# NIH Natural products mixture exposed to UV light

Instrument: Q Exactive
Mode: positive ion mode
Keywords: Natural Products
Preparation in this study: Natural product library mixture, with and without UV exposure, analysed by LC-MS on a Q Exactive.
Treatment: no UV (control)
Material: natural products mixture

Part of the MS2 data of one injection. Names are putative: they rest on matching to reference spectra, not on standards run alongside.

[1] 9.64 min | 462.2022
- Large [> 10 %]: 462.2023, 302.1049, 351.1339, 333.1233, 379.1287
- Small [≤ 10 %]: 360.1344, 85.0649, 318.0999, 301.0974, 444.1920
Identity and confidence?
[M+H]+ of C26H27N3O5; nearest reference COc1cc(-c2nc(C(=O)NCC3CCCO3)cc3c2[nH]c2ccccc23)cc(OC)c1OC, or a close isomer. Belongs to Alkaloids and derivatives > Harmala alkaloids.
Assigned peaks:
301.0974: C19H13N2O2+ loss of C7H15NO3
302.1049: C19H14N2O2+•
318.0999: C19H14N2O3+•
333.1233: C20H17N2O3+ loss of C6H11NO2
351.1339: C20H19N2O4+ loss of C6H9NO
360.1344: C21H18N3O3+ loss of C5H10O2
379.1287: C21H19N2O5+ loss of C5H9N
444.1920: C26H26N3O4+ loss of H2O
462.2023: C26H28N3O5+ precursor

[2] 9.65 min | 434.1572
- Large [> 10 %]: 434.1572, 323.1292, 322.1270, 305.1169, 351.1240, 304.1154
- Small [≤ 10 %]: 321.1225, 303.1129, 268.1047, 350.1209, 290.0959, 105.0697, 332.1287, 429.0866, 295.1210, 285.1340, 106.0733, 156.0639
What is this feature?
No confident match or formula.

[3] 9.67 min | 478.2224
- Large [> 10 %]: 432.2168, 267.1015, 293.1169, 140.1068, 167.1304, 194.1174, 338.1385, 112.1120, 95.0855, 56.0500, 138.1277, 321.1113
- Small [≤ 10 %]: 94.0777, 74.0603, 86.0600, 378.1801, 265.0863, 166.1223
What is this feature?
Level 3: C28H31NO6 | [M+H]+ | 4-[[[(2S)-2-(6-ethyl-2-oxo-4-phenylchromen-7-yl)oxypropanoyl]amino]methyl]cyclohexane-1-carboxylic acid or isomer | CCc1cc2c(-c3ccccc3)cc(=O)oc2cc1OC(C)C(=O)NCC1CCC(C(=O)O)CC1.
Assigned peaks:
95.0855: C7H11+
112.1120: C7H14N+
138.1277: C9H16N+
140.1068: C8H14NO+
166.1223: C10H16NO+
194.1174: C11H16NO2+
265.0863: C17H13O3+
267.1015: C17H15O3+
293.1169: C19H17O3+ loss of C9H15NO3
321.1113: C20H17O4+ loss of C8H15NO2
338.1385: C20H20NO4+ loss of C8H12O2
432.2168: C27H30NO4+ loss of CH2O2

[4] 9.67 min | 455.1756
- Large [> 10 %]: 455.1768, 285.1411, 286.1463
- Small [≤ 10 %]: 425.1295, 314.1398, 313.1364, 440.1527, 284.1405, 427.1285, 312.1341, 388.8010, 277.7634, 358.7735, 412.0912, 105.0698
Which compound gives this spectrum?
Unassigned.

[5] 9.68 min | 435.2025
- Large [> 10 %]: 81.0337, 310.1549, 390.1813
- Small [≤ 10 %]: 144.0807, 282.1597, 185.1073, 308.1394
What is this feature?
CC(C)C(C(=O)NCc1ccco1)N1C(=O)N2CCc3c([nH]c4ccccc34)C2(C)C1=O or a close isomer (C24H26N4O4, [M+H]+). Likely class: Carboxylic acids and derivatives. Confidence 0.93.
Ranked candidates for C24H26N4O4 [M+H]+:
CC(C)C(C(=O)NCc1ccco1)N1C(=O)N2CCc3c([nH]c4ccccc34)C2(C)C1=O 0.93
other 0.07
Assigned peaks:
81.0337: C5H5O+
144.0807: C10H10N+
185.1073: C12H13N2+
282.1597: C17H20N3O+ loss of C7H7NO3
308.1394: C18H18N3O2+ loss of C6H9NO2
310.1549: C18H20N3O2+ loss of C6H7NO2
390.1813: C23H24N3O3+ loss of CH3NO

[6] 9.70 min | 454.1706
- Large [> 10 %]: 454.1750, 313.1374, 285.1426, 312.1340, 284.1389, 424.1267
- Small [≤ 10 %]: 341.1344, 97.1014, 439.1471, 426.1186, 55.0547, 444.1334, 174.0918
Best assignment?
Unknown.

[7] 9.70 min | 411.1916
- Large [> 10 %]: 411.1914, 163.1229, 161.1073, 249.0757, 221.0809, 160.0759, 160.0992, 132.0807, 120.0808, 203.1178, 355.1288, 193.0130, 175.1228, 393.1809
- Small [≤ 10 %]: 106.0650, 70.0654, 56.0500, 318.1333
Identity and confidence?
Level 2: C23H26N2O5 | [M+H]+ | CC1(C)CC(=O)c2c(O)cc(OCC(=O)N3CCN(c4ccccc4)CC3)cc2O1.
Assigned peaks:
106.0650: C7H8N+
120.0808: C8H10N+
132.0807: C9H10N+
160.0759: C10H10NO+
160.0992: C10H12N2+•
161.1073: C10H13N2+ from *N1CCN(c2ccccc2)CC1
163.1229: C10H15N2+ from *N1CCN(c2ccccc2)CC1
175.1228: C11H15N2+
193.0130: C9H5O5+
203.1178: C12H15N2O+ from *CC(=O)N1CCN(c2ccccc2)CC1
221.0809: C12H13O4+ from *COc1cc(O)c2c(c1)OC(C)(C)CC2=O
249.0757: C13H13O5+ from *C(=O)COc1cc(O)c2c(c1)OC(C)(C)CC2=O
318.1333: C17H20NO5+ loss of C6H7N
355.1288: C19H19N2O5+ loss of C4H8
393.1809: C23H25N2O4+ loss of H2O
411.1914: C23H27N2O5+ precursor

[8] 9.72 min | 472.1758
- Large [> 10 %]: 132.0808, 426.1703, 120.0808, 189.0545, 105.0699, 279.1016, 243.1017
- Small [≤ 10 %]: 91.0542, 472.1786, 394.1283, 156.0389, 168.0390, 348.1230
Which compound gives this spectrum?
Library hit: Cc1c(Cc2ccccc2)c(=O)oc2cc(OCC(=O)NC(Cc3ccccc3)C(=O)O)ccc12; C28H25NO6; [M+H]+.
Assigned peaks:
91.0542: C7H7+ benzyl/tropylium
105.0699: C8H9+
120.0808: C8H10N+ phenylalanine immonium
132.0808: C9H10N+
189.0545: C11H9O3+
279.1016: C18H15O3+ from *COc1ccc2c(C)c(Cc3ccccc3)c(=O)oc2c1
348.1230: C21H18NO4+ loss of C7H8O2
394.1283: C22H20NO6+ loss of C6H6
426.1703: C27H24NO4+ loss of CH2O2
472.1786: C28H26NO6+ precursor

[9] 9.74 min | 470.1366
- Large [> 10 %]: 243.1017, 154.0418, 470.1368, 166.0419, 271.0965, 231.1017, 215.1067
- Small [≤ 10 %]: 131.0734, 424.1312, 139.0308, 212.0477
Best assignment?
C25H24ClNO6, [M+H]+: Cc1cc(OCC(=O)NC(Cc2ccc(Cl)cc2)C(=O)O)c2c3c(c(=O)oc2c1)CCCC3 or an isomer (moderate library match).
Assigned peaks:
139.0308: C8H8Cl+
154.0418: C8H9ClN+
166.0419: C9H9ClN+
215.1067: C14H15O2+
231.1017: C14H15O3+
243.1017: C15H15O3+
271.0965: C16H15O4+ loss of C9H10ClNO2
470.1368: C25H25ClNO6+ precursor

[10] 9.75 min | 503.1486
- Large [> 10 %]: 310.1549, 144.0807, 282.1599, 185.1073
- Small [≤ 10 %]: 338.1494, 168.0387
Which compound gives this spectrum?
No annotation.

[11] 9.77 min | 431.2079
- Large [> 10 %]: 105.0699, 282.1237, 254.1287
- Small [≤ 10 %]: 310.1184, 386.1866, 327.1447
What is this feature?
C25H26N4O3, [M+H]+: Cc1ccc(CNC(=O)C(C)N2C(=O)N3CCc4c([nH]c5ccccc45)C3(C)C2=O)cc1 or an isomer (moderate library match). Class: Organic acids and derivatives / Carboxylic acids and derivatives.
Assigned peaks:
105.0699: C8H9+
254.1287: C15H16N3O+ loss of C10H11NO2
282.1237: C16H16N3O2+ loss of C9H11NO
386.1866: C24H24N3O2+ loss of CH3NO

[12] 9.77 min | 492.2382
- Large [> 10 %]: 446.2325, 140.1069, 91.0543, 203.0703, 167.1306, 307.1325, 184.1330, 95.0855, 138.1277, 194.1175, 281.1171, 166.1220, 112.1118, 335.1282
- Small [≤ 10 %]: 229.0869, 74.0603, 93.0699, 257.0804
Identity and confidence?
C29H33NO6, [M+H]+: Cc1cc(OC(C)C(=O)NCC2CCC(C(=O)O)CC2)c2c(C)c(Cc3ccccc3)c(=O)oc2c1 or an isomer (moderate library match).
Assigned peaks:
95.0855: C7H11+
112.1118: C7H14N+
138.1277: C9H16N+
140.1069: C8H14NO+
166.1220: C10H16NO+
184.1330: C10H18NO2+
194.1175: C11H16NO2+
203.0703: C12H11O3+
257.0804: C15H13O4+
281.1171: C18H17O3+
307.1325: C20H19O3+ loss of C9H15NO3
335.1282: C21H19O4+ loss of C8H15NO2
446.2325: C28H32NO4+ loss of CH2O2

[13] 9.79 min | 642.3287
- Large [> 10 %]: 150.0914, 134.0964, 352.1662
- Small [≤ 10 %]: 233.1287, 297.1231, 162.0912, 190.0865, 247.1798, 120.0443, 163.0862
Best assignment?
Likely formula C36H43N5O6 ([M+H]+, ion C36H44N5O6+). Likely class: Carboxylic acids and derivatives. Confidence 1.00.
Ranked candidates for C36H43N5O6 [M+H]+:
Cycloaspeptide A, CC(C)CC1N=C(O)C(Cc2ccccc2)N(C)C(=O)C(C)N=C(O)c2ccccc2N=C(O)C(Cc2ccc(O)cc2)N(C)C1=O 0.17
other 0.83
Assigned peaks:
120.0443: C7H6NO+
134.0964: C9H12N+
150.0914: C9H12NO+
162.0912: C10H12NO+
163.0862: C9H11N2O+
190.0865: C11H12NO2+
233.1287: C13H17N2O2+
247.1798: C15H23N2O+
297.1231: C17H17N2O3+
352.1662: C20H22N3O3+

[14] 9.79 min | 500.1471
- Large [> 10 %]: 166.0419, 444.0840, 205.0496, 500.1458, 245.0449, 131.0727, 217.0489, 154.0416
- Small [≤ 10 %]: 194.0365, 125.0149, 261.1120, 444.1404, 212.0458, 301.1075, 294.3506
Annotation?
Level 3: C26H26ClNO7 | [M+H]+ | Cc1cc(=O)oc2c3c(cc(OCC(=O)NC(Cc4ccc(Cl)cc4)C(=O)O)c12)OC(C)(C)CC3 or isomer. Belongs to Organic acids and derivatives / Carboxylic acids and derivatives.
Assigned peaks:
125.0149: C7H6Cl+
131.0727: C9H9N+•
154.0416: C8H9ClN+
166.0419: C9H9ClN+
194.0365: C10H9ClNO+
205.0496: C11H9O4+
217.0489: C12H9O4+
245.0449: C13H9O5+
261.1120: C15H17O4+
301.1075: C17H17O5+ loss of C9H10ClNO2
444.0840: C22H19ClNO7+ loss of C4H8
500.1458: C26H27ClNO7+ precursor

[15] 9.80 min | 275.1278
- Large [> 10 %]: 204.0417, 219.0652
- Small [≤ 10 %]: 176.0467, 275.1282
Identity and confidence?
Likely formula C16H18O4 ([M+H]+, ion C16H19O4+). Confidence 0.98.
Ranked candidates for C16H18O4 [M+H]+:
O-Methylcedrelopsin, COc1cc2ccc(=O)oc2c(CC=C(C)C)c1OC 0.13
other 0.87
Assigned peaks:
204.0417: C11H8O4+•
219.0652: C12H11O4+ loss of C4H8
275.1282: C16H19O4+ precursor

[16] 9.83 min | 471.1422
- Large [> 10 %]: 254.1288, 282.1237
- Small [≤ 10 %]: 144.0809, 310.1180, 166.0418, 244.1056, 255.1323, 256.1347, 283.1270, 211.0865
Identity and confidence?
Unassigned.

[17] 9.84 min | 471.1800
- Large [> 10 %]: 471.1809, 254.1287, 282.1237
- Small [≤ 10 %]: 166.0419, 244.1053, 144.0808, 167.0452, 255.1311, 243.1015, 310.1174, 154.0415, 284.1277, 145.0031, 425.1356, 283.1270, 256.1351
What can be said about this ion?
No confident match or formula.

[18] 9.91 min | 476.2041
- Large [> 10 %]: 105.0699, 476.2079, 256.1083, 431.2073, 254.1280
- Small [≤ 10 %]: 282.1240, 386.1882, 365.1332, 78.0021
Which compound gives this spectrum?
Unknown.

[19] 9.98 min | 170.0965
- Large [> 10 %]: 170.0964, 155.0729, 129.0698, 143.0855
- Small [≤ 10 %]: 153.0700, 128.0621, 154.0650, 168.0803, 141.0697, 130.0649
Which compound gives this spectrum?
Composition C12H12N+; not identified further. Confidence 1.00.
Assigned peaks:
128.0621: C10H8+•
129.0698: C10H9+ loss of C2H3N
141.0697: C11H9+ loss of CH3N
143.0855: C11H11+ loss of HCN
153.0700: C12H9+ loss of NH3
154.0650: C11H8N+ loss of CH4
155.0729: C11H9N+•
170.0964: C12H12N+ precursor

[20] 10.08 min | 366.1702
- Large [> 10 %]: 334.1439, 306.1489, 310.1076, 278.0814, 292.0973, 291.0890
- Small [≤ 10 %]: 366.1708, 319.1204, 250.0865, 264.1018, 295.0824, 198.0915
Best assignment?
Composition C22H24NO4+; not identified further. Confidence 0.99.
Assigned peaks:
198.0915: C13H12NO+ loss of C9H12O3
250.0865: C16H12NO2+ loss of C6H12O2
264.1018: C17H14NO2+ loss of C5H10O2
278.0814: C17H12NO3+ loss of C5H12O
291.0890: C18H13NO3+•
292.0973: C18H14NO3+ loss of C4H10O
306.1489: C20H20NO2+ loss of C2H4O2
310.1076: C18H16NO4+ loss of C4H8
334.1439: C21H20NO3+ loss of CH4O
366.1708: C22H24NO4+ precursor

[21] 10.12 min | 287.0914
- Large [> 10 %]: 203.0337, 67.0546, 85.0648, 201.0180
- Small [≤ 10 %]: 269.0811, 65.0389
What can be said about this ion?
Composition C16H15O5+; not identified further. Likely class: Coumarins and derivatives. Confidence 1.00.
Assigned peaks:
65.0389: C5H5+
67.0546: C5H7+
85.0648: C5H9O+
203.0337: C11H7O4+ loss of C5H8O
269.0811: C16H13O4+ loss of H2O

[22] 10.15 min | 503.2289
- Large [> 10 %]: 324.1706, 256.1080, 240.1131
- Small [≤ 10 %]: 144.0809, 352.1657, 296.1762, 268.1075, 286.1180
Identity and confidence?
C28H30N4O5, [M+H]+: CC(C)CC(C(=O)NC(C(=O)O)c1ccccc1)N1C(=O)N2CCc3c([nH]c4ccccc34)C2(C)C1=O or an isomer (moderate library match).
Assigned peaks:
144.0809: C10H10N+
240.1131: C14H14N3O+
256.1080: C14H14N3O2+
268.1075: C15H14N3O2+
296.1762: C18H22N3O+
324.1706: C19H22N3O2+ loss of C9H9NO3

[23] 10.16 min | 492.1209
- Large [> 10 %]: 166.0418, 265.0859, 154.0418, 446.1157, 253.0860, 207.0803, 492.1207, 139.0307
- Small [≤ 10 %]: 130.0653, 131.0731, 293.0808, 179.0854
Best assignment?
Level 3: C27H22ClNO6 | [M+H]+ | c1cc(Cl)ccc1CC(NC(=O)COc1ccc2c(-c3ccccc3)cc(=O)oc2c1C)C(=O)O or isomer. (Phenylpropanoids and polyketides / Neoflavonoids).
Assigned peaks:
130.0653: C9H8N+
139.0307: C8H8Cl+
154.0418: C8H9ClN+
166.0418: C9H9ClN+
179.0854: C14H11+
207.0803: C15H11O+
253.0860: C16H13O3+
265.0859: C17H13O3+
293.0808: C18H13O4+ loss of C9H10ClNO2
446.1157: C26H21ClNO4+ loss of CH2O2
492.1207: C27H23ClNO6+ precursor

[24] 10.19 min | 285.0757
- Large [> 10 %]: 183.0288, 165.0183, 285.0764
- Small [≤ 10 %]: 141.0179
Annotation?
Likely formula C16H12O5 ([M+H]+, ion C16H13O5+). Confidence 0.73.
Assigned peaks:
141.0179: C6H5O4+ loss of C10H8O
165.0183: C8H5O4+ loss of C8H8O
183.0288: C8H7O5+ loss of C8H6
285.0764: C16H13O5+ precursor

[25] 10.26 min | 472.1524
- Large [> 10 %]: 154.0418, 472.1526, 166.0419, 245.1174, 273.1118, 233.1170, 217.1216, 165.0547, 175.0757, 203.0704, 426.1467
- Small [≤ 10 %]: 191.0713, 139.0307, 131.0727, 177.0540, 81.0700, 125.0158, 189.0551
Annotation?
[M+H]+ of C25H26ClNO6; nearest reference CCCCc1cc(=O)oc2cc(C)cc(OCC(=O)NC(Cc3ccc(Cl)cc3)C(=O)O)c12, or a close isomer. (Carboxylic acids and derivatives).
Assigned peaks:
125.0158: C7H6Cl+
139.0307: C8H8Cl+
154.0418: C8H9ClN+
165.0547: C9H9O3+
166.0419: C9H9ClN+
175.0757: C11H11O2+
177.0540: C10H9O3+
189.0551: C11H9O3+
203.0704: C12H11O3+
217.1216: C14H17O2+
233.1170: C14H17O3+
245.1174: C15H17O3+
273.1118: C16H17O4+ loss of C9H10ClNO2
426.1467: C24H25ClNO4+ loss of CH2O2
472.1526: C25H27ClNO6+ precursor

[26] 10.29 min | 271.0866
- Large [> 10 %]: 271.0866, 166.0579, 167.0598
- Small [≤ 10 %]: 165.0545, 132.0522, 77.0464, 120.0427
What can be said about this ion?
Not annotated.

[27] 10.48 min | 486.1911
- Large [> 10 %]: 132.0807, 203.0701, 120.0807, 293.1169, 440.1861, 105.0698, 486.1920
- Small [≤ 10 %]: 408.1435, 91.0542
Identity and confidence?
[M+H]+ of C29H27NO6; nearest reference Cc1c(Cc2ccccc2)c(=O)oc2c(C)c(OCC(=O)NC(Cc3ccccc3)C(=O)O)ccc12, or a close isomer.
Assigned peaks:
105.0698: C8H9+
120.0807: C8H10N+
132.0807: C9H10N+
203.0701: C12H11O3+
293.1169: C19H17O3+ loss of C10H11NO3
408.1435: C23H22NO6+ loss of C6H6
440.1861: C28H26NO4+ loss of CH2O2
486.1920: C29H28NO6+ precursor

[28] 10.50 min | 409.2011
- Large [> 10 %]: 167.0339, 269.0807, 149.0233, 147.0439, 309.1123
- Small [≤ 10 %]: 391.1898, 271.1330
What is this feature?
Composition C25H29O5+; not identified further. Confidence 1.00.
Assigned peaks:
147.0439: C9H7O2+
149.0233: C8H5O3+
167.0339: C8H7O4+
269.0807: C16H13O4+ loss of C9H16O
271.1330: C17H19O3+ loss of C8H10O2
309.1123: C19H17O4+ loss of C6H12O
391.1898: C25H27O4+ loss of H2O

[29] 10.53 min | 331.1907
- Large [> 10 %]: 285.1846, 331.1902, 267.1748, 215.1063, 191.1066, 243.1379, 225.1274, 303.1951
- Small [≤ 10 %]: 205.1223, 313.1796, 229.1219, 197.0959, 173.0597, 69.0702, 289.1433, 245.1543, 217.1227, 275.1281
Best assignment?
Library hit: carnosol; C20H26O4; [M+H]+; CC(C)c1cc2c(c(O)c1O)C13CCCC(C)(C)C1CC2OC3=O.
Assigned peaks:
173.0597: C11H9O2+ loss of C9H18O2
191.1066: C12H15O2+ loss of C8H12O2
197.0959: C14H13O+ loss of C6H14O3
205.1223: C13H17O2+ loss of C7H10O2
215.1063: C14H15O2+ loss of C6H12O2
217.1227: C14H17O2+ loss of C6H10O2
225.1274: C16H17O+ loss of C4H10O3
229.1219: C15H17O2+ loss of C5H10O2
243.1379: C16H19O2+ loss of C4H8O2
245.1543: C16H21O2+ loss of C4H6O2
267.1748: C19H23O+ loss of CH2O2 + H2O
275.1281: C16H19O4+ loss of C4H8
285.1846: C19H25O2+ loss of CH2O2
289.1433: C17H21O4+ loss of C3H6
303.1951: C19H27O3+ loss of CO
313.1796: C20H25O3+ loss of H2O
331.1902: C20H27O4+ precursor
